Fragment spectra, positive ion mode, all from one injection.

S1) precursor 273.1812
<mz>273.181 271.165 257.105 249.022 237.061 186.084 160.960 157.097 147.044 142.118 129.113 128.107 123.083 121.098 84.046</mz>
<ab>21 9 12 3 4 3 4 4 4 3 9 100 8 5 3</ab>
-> Likely formula C13H24N2O4 ([M+H]+, ion C13H25N2O4+). Likely class: Carboxylic acids and derivatives. RT 0.7 min.
Annotated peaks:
121.098 C4H13N2O2+
128.107 C7H14NO+
157.097 C7H13N2O2+
273.181 precursor

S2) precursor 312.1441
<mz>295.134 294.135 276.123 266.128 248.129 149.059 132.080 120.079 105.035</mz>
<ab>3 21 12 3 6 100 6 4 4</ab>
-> Composition C15H22NO6+; not identified further. RT 0.8 min.
Structure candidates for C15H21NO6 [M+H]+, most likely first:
Cc1ccc(C)c(C(=O)NC2COC(O)C(O)C2(C)O)c1O (0.19)
O=C(OCCN1CC(O)C(O)C(O)C1CO)c1ccccc1 (in silico) (0.16)
none of these (0.65)
Annotated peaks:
132.080 C9H10N+
149.059 C9H9O2+
248.129 C14H18NO3+
276.123 C15H18NO4+
294.135 C15H20NO5+

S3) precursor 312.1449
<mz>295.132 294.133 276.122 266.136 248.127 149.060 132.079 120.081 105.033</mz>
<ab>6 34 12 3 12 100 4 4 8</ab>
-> Likely formula C15H21NO6 ([M+H]+, ion C15H22NO6+). RT 0.8 min.
Structure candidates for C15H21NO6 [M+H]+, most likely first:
Cc1ccc(C)c(C(=O)NC2COC(O)C(O)C2(C)O)c1O (0.19)
O=C(OCCN1CC(O)C(O)C(O)C1CO)c1ccccc1 (in silico) (0.16)
none of these (0.65)
Annotated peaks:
105.033 C7H5O+
120.081 C8H10N+
149.060 C9H9O2+
248.127 C14H18NO3+
276.122 C15H18NO4+
294.133 C15H20NO5+

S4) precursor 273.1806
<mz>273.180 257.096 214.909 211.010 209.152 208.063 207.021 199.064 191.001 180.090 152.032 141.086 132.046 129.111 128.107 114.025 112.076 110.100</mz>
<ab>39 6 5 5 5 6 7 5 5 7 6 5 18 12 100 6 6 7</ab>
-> Likely formula C13H24N2O4 ([M+H]+, ion C13H25N2O4+). Likely class: Carboxylic acids and derivatives. RT 0.8 min.
Annotated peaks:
112.076 C6H10NO+
128.107 C7H14NO+
132.046 C8H6NO+
273.180 precursor

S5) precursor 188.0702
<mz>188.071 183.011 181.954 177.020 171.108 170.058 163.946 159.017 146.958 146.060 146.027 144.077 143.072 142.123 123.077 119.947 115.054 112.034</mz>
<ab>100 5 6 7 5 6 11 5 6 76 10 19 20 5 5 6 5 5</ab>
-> Composition C11H10NO2+; not identified further. RT 0.9 min.
Annotated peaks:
115.054 C9H7+
146.060 C9H8NO+
188.071 precursor

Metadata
Species: Homo sapiens
MS platform: impact
Study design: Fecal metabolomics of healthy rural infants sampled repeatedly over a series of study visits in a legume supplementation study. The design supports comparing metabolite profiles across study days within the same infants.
Sample: method: C18 reverse phase, ESI positive, Maxis Impact HD; clinical group: healthy; material: feces; time: day 12; extract: ethanol-water (9:1)
Project: Malawi Legume Study
